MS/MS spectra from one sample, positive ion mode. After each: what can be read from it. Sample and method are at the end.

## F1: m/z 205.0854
Minor (0-8%):
91.0545 [C7H7+]; 115.0543 [C9H7+ loss of C3H6O3]; 131.0857 [C10H11+ loss of C2H2O3]; 139.0393 [C7H7O3+ loss of C5H6]; 164.0467; 177.0551 [C10H9O3+ loss of C2H4]
Moderate (8-33%):
159.0805 [C11H11O+ loss of CH2O2]; 163.0394 [C9H7O3+ loss of C3H6]; 187.0753 [C12H11O2+ loss of H2O]
Major (33-100%):
205.0859 [C12H13O3+ (precursor)]
Which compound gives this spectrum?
Composition C12H13O3+; not identified further. It comes off at 11.9 min.

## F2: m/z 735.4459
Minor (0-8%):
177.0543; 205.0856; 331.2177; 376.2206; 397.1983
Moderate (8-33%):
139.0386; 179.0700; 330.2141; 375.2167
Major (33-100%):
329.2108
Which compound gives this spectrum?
Unassigned. It comes off at 10.3 min.

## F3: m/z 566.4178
Minor (0-8%):
105.1107; 166.0624; 185.0766; 258.1100; 548.4089
Moderate (8-33%):
86.0964 [C5H12N+]; 125.0001 [C2H6O4P+]
Major (33-100%):
104.1069 [C5H14NO+]; 184.0731 [C5H15NO4P+]; 566.4184 [C29H61NO7P+ (precursor)]
Which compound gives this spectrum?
Level 3: LPC 21:0 | C29H60NO7P | [M+H]+. It comes off at 13.8 min.

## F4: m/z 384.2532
Minor (0-8%):
162.0543 [C9H8NO2+]; 163.0613; 178.0494 [C9H8NO3+]; 193.0702; 228.1018 [C14H14NO2+]; 229.1090; 353.2303
Moderate (8-33%):
192.0651 [C10H10NO3+]; 352.2267 [C23H30NO2+ loss of CH4O]
Major (33-100%):
384.2526 [C24H34NO3+ (precursor)]
Which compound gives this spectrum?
C24H34NO3+; most likely C24H33NO3 as [M+H]+. No structure assigned. It comes off at 14.7 min.

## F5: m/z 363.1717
Moderate (8-33%):
95.0854 [C7H11+]; 109.1012 [C8H13+]; 137.1324; 174.9969; 215.0283
Major (33-100%):
172.9996 [C7H6ClO3+]; 211.0153 [C10H8ClO3+]; 213.0309 [C10H10ClO3+]; 239.0469 [C12H12ClO3+]; 363.1718 [C21H28ClO3+ (precursor)]
Identity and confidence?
Composition C21H28ClO3+; not identified further. It comes off at 12.4 min.

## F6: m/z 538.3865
Minor (0-8%):
105.1095; 166.0620; 185.0759; 355.3208; 520.3767
Moderate (8-33%):
86.0962 [C5H12N+]; 124.9998 [C2H6O4P+]
Major (33-100%):
104.1068 [C5H14NO+]; 184.0728 [C5H15NO4P+]; 538.3866 [C27H57NO7P+ (precursor)]
Which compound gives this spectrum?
Level 3: LPC 19:0 | C27H56NO7P | [M+H]+. It comes off at 12.3 min.

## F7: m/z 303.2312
Minor (0-8%):
107.0849 [C8H11+]; 109.1009 [C8H13+]; 123.1174 [C9H15+]; 137.1323; 167.1064 [C10H15O2+]
Moderate (8-33%):
95.0855 [C7H11+]; 111.0445 [C6H7O2+]; 179.1066 [C11H15O2+]; 285.2211 [C20H29O+ loss of H2O]
Major (33-100%):
303.2317 [C20H31O2+ (precursor)]
Identity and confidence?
Composition C20H31O2+; not identified further. It comes off at 10.4 min.

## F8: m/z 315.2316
Minor (0-8%):
163.0752 [C10H11O2+]
Moderate (8-33%):
95.0848 [C7H11+]; 98.9754; 109.1008 [C8H13+]; 124.0477; 137.0597 [C8H9O2+]; 151.0751 [C9H11O2+]; 191.1798 [C14H23+]; 315.2307 [C21H31O2+ (precursor)]
Major (33-100%):
123.0440 [C7H7O2+]
Annotation?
C21H31O2+; most likely C21H30O2 as [M+H]+. No structure assigned. It comes off at 13.3 min.
Ranked candidates for C21H30O2 [M+H]+: CC1=CCC2C(C)(C)CCCC2(C)C1Cc1cc(O)ccc1O, p=0.10; CC1CCC2C(C)(C)CCCC23Oc2ccc(O)cc2CC13C, p=0.05; CC1(C)CCCC2(C)C1CCC1(C)Oc3ccc(O)cc3CC12, p=0.05; CC1(C)CCCC2(C)C1CCC1(C)Oc3cccc(O)c3CC12, p=0.04; CC1CCC2=C(CCCC2(C)C)C1(C)Cc1cc(O)ccc1O, p=0.03; other, p=0.73

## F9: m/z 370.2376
Minor (0-8%):
148.0386 [C8H6NO2+]; 149.0453; 179.0549; 214.0861 [C13H12NO2+]; 215.0918; 339.2145
Moderate (8-33%):
164.0338 [C8H6NO3+]; 178.0494 [C9H8NO3+]; 338.2110 [C22H28NO2+ loss of CH4O]
Major (33-100%):
370.2369 [C23H32NO3+ (precursor)]
Annotation?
C23H32NO3+; most likely C23H31NO3 as [M+H]+. No structure assigned. It comes off at 14.4 min.

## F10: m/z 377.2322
Moderate (8-33%):
271.1695 [C18H23O2+]; 313.1799 [C20H25O3+ loss of C2H8O2]
Major (33-100%):
95.0854 [C7H11+]; 137.1324; 179.0702 [C10H11O3+]; 185.0269; 225.0585; 345.2060 [C21H29O4+ loss of CH4O]; 375.1996; 377.2325 [C22H33O5+ (precursor)]
What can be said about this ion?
C22H33O5+; most likely C22H32O5 as [M+H]+. No structure assigned. It comes off at 13.8 min.

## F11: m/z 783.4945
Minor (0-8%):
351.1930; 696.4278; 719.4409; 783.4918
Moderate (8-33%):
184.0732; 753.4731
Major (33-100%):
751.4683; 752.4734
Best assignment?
No confident match or formula. It comes off at 14.5 min.

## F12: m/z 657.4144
Minor (0-8%):
137.1326; 177.0548; 177.1640; 180.0739; 331.2187
Moderate (8-33%):
139.0390 [C7H7O3+]; 179.0703 [C10H11O3+]; 205.0861 [C12H13O3+]; 330.2151
Major (33-100%):
329.2116 [C21H29O3+]
What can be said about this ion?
Composition C42H57O6+; not identified further. It comes off at 12.0 min.

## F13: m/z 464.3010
Minor (0-8%):
86.0601 [C4H8NO+]; 95.0853; 115.0579; 357.2054; 400.2482 [C24H34NO4+ loss of C2H8O2]; 434.2809
Moderate (8-33%):
219.0645 [C12H11O4+]; 433.2769
Major (33-100%):
114.0546 [C5H8NO2+]; 432.2738 [C25H38NO5+ loss of CH4O]
What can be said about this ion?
C26H42NO6+; most likely C26H41NO6 as [M+H]+. No structure assigned. It comes off at 12.9 min.

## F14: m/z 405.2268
Moderate (8-33%):
95.0854 [C7H11+]; 113.0229 [C5H5O3+]; 137.1320; 193.0488 [C10H9O4+]; 211.0597 [C10H11O5+]; 339.1950 [C22H27O3+ loss of CH6O3]; 373.2004 [C22H29O5+ loss of CH4O]
Major (33-100%):
359.2213 [C22H31O4+ loss of CH2O2]; 403.2473; 405.2263 [C23H33O6+ (precursor)]
What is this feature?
C23H33O6+; most likely C23H32O6 as [M+H]+. No structure assigned. It comes off at 12.3 min.

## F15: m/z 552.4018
Minor (0-8%):
105.1101; 166.0624; 185.0767; 258.1100; 369.3367
Moderate (8-33%):
86.0965 [C5H12N+]; 124.9995 [C2H6O4P+]
Major (33-100%):
104.1068 [C5H14NO+]; 184.0730 [C5H15NO4P+]; 552.4017 [C28H59NO7P+ (precursor)]
Best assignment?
Level 3: LPC 20:0 | C28H58NO7P | [M+H]+. It comes off at 12.3 min.

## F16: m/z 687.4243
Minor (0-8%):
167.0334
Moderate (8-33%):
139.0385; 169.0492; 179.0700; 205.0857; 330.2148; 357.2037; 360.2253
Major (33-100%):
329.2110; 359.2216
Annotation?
Unknown. It comes off at 11.1 min.

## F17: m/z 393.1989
Minor (0-8%):
120.0803 [C8H10N+]; 184.0599; 357.2057
Moderate (8-33%):
105.0695 [C8H9+]; 189.0550; 205.0788 [C11H13N2S+]; 375.2165
Major (33-100%):
91.0541 [C7H7+]; 188.0524 [C11H10NS+]; 393.1991 [C24H29N2OS+ (precursor)]
Which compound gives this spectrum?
C24H29N2OS+; most likely C24H28N2OS as [M+H]+. No structure assigned. It comes off at 10.3 min.

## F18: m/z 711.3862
Minor (0-8%):
176.0076; 205.0861 [C12H13O3+]; 381.2046
Moderate (8-33%):
139.0385 [C7H7O3+]; 179.0697 [C10H11O3+]; 330.2143; 368.1917; 711.3873 [C42H56NaO8+ (precursor)]
Major (33-100%):
329.2109; 367.1881
What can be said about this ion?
Composition C42H56NaO8+; not identified further. It comes off at 10.8 min.

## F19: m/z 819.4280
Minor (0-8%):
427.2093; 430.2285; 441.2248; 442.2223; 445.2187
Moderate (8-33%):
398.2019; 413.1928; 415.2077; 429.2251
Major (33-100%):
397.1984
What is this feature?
Unassigned. It comes off at 10.5 min.

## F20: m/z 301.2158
Minor (0-8%):
107.0855 [C8H11+]; 109.1009 [C8H13+]; 121.1009 [C9H13+]; 163.1479 [C12H19+]; 165.0908 [C10H13O2+]
Moderate (8-33%):
95.0853 [C7H11+]; 163.0751 [C10H11O2+]; 177.0906 [C11H13O2+]; 177.1633
Major (33-100%):
301.2156 [C20H29O2+ (precursor)]
What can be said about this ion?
Composition C20H29O2+; not identified further. It comes off at 11.5 min.

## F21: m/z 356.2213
Moderate (8-33%):
95.0851 [C7H11+]; 176.0703 [C10H10NO2+]; 178.0861 [C10H12NO2+]; 204.0652 [C11H10NO3+]; 204.1012 [C12H14NO2+]; 232.0966 [C13H14NO3+]
Major (33-100%):
138.0546 [C7H8NO2+]; 166.0494 [C8H8NO3+]; 206.0808 [C11H12NO3+]; 356.2216 [C22H30NO3+ (precursor)]
Identity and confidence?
Composition C22H30NO3+; not identified further. It comes off at 10.7 min.

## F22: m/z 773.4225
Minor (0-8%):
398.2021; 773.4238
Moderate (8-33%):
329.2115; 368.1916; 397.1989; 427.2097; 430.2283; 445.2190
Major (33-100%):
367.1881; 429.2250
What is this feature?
Unassigned. It comes off at 10.7 min.

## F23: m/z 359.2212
Moderate (8-33%):
111.0437 [C6H7O2+]; 137.1320; 139.0386 [C7H7O3+]; 167.0334 [C8H7O4+]; 189.1631 [C14H21+]; 191.1788 [C14H23+]; 209.0806 [C11H13O4+]
Major (33-100%):
169.0490 [C8H9O4+]; 327.1950 [C21H27O3+ loss of CH4O]; 359.2212 [C22H31O4+ (precursor)]
Best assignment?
C22H31O4+; most likely C22H30O4 as [M+H]+. No structure assigned. It comes off at 10.9 min.

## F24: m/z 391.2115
Moderate (8-33%):
119.0855 [C9H11+]; 121.1009 [C9H13+]; 123.1167 [C9H15+]; 177.1632; 327.1588 [C20H23O4+ loss of C2H8O2]; 389.2324
Major (33-100%):
95.0853 [C7H11+]; 137.1323; 359.1852 [C21H27O5+ loss of CH4O]; 391.2117 [C22H31O6+ (precursor)]
Annotation?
C22H31O6+; most likely C22H30O6 as [M+H]+. No structure assigned. It comes off at 13.5 min.

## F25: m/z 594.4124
Minor (0-8%):
104.1070; 166.0625; 184.1582; 184.1755; 186.0777
Moderate (8-33%):
86.0965 [C5H12N+]; 124.9996 [C2H6O4P+]; 185.0763
Major (33-100%):
184.0731 [C5H15NO4P+]; 594.4130 [C30H61NO8P+ (precursor)]
Best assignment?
C30H61NO8P+; most likely C30H60NO8P as [M+H]+. No structure assigned. Likely class: Glycerophospholipids. It comes off at 13.3 min.

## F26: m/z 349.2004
Moderate (8-33%):
81.0697 [C6H9+]; 147.0436 [C9H7O2+]; 177.1630; 349.2011 [C20H29O5+ (precursor)]
Major (33-100%):
95.0856 [C7H11+]; 137.1322; 179.0699 [C10H11O3+]; 271.1691 [C18H23O2+ loss of C2H6O3]; 303.1949 [C19H27O3+ loss of CH2O2]; 331.1901 [C20H27O4+ loss of H2O]
What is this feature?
Composition C20H29O5+; not identified further. It comes off at 10.7 min.

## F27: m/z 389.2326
Moderate (8-33%):
119.0854 [C9H11+]; 141.0543 [C7H9O3+]; 175.1481 [C13H19+]; 189.1631 [C14H21+]; 356.2213
Major (33-100%):
169.0488 [C8H9O4+]; 197.0437 [C9H9O5+]; 233.0804 [C13H13O4+]; 357.2060 [C22H29O4+ loss of CH4O]; 389.2330 [C23H33O5+ (precursor)]
Best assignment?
C23H33O5+; most likely C23H32O5 as [M+H]+. No structure assigned. It comes off at 12.3 min.

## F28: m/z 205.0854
Minor (0-8%):
91.0541 [C7H7+]; 115.0539 [C9H7+ loss of C3H6O3]; 126.0304; 131.0848 [C10H11+ loss of C2H2O3]; 164.0451; 177.0541 [C10H9O3+ loss of C2H4]
Moderate (8-33%):
159.0798 [C11H11O+ loss of CH2O2]; 163.0387 [C9H7O3+ loss of C3H6]; 187.0745 [C12H11O2+ loss of H2O]
Major (33-100%):
205.0852 [C12H13O3+ (precursor)]
What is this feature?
Composition C12H13O3+; not identified further. It comes off at 11.0 min.

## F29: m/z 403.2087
Moderate (8-33%):
95.0853 [C7H11+]; 137.1318; 182.0439; 198.0752; 214.0699; 327.1925; 342.2043; 372.1867; 374.2318
Major (33-100%):
371.1823 [C20H28NaO5+ loss of CH4O]
What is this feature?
C21H32NaO6+; most likely C21H32O6 as [M+Na]+. No structure assigned. It comes off at 10.8 min.

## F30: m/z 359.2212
Moderate (8-33%):
95.0853 [C7H11+]; 111.0440 [C6H7O2+]; 137.1321; 139.0387 [C7H7O3+]; 167.0335 [C8H7O4+]; 191.1794 [C14H23+]; 327.1949 [C21H27O3+ loss of CH4O]
Major (33-100%):
169.0491 [C8H9O4+]; 357.2034; 359.2213 [C22H31O4+ (precursor)]
Best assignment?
C22H31O4+; most likely C22H30O4 as [M+H]+. No structure assigned. It comes off at 11.3 min.

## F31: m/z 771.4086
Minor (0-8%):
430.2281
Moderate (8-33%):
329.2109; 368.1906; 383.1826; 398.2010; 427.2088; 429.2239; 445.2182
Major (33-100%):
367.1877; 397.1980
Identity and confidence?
No annotation. It comes off at 10.6 min.

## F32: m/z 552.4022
Minor (0-8%):
86.0958 [C5H12N+]; 124.9995 [C2H6O4P+]; 185.0760
Moderate (8-33%):
533.2797
Major (33-100%):
104.1069 [C5H14NO+]; 184.0731 [C5H15NO4P+]; 552.4028 [C28H59NO7P+ (precursor)]
Which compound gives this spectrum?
LPC 20:0, C28H58NO7P, [M+H]+; lysophosphatidylcholine by its class-specific fragments. It comes off at 12.8 min.

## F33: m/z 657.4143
Minor (0-8%):
137.1321; 177.0543; 177.1633; 180.0735; 331.2173
Moderate (8-33%):
139.0385 [C7H7O3+]; 179.0696 [C10H11O3+]; 205.0855 [C12H13O3+]; 330.2141
Major (33-100%):
329.2107 [C21H29O3+]
Annotation?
Composition C42H57O6+; not identified further. It comes off at 11.0 min.

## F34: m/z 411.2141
Minor (0-8%):
137.1320; 192.1015; 218.9475; 221.0385; 258.9795; 380.2594; 409.1196
Moderate (8-33%):
205.0107 [C8H6NaO5+]; 220.0340
Major (33-100%):
411.2144 [C23H32NaO5+ (precursor)]
What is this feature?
C23H32NaO5+; most likely C23H32O5 as [M+Na]+. No structure assigned. It comes off at 13.1 min.

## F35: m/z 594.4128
Minor (0-8%):
86.0970; 125.0000 [C2H6O4P+]; 185.0762
Major (33-100%):
184.0734 [C5H15NO4P+]; 594.4143 [C30H61NO8P+ (precursor)]
Annotation?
C30H61NO8P+; most likely C30H60NO8P as [M+H]+. No structure assigned. Likely class: Glycerophospholipids. It comes off at 13.8 min.

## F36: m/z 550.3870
Minor (0-8%):
86.0961 [C5H12N+]; 166.0623; 185.0755; 258.1088; 369.3360; 547.2513
Moderate (8-33%):
124.9995 [C2H6O4P+]; 550.3857 [C28H57NO7P+ (precursor)]
Major (33-100%):
104.1067 [C5H14NO+]; 184.0726 [C5H15NO4P+]
Best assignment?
Fragments are those of a lysophosphatidylcholine. Mass fits LPC 20:1, C28H56NO7P, as [M+H]+. The chain is known only by its carbons and double bonds. It comes off at 12.2 min.

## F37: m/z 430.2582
Minor (0-8%):
355.1884 [C22H27O4+ loss of C3H9NO]
Moderate (8-33%):
176.0337 [C9H6NO3+]; 214.0494 [C12H8NO3+]; 215.0571; 225.0545 [C14H9O3+]; 262.1080 [C14H16NO4+]; 366.2070 [C23H28NO3+ loss of C2H8O2]; 399.2357
Major (33-100%):
398.2327 [C24H32NO4+ loss of CH4O]; 430.2590 [C25H36NO5+ (precursor)]
Annotation?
C25H36NO5+; most likely C25H35NO5 as [M+H]+. No structure assigned. It comes off at 11.0 min.

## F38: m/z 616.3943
Minor (0-8%):
245.0179; 557.3222 [C27H51NaO8P+ loss of C3H9N]; 613.3842; 613.8866
Moderate (8-33%):
86.0962 [C5H12N+]; 411.3464
Major (33-100%):
146.9814 [C2H5NaO4P+]; 616.3938 [C30H60NNaO8P+ (precursor)]
What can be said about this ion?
C30H60NNaO8P+; most likely C30H60NO8P as [M+Na]+. No structure assigned. Likely class: Glycerophospholipids. It comes off at 13.3 min.

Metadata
Organism or sample type: Ircinia (sponge)
Sample metadata: method: C18 reversed phase, positive ESI, Bruker ImpactII Qq-TOF; setting: Solomon Islands; extract: dichloromethane-methanol (1:1); material: frozen sponge tissue
Project: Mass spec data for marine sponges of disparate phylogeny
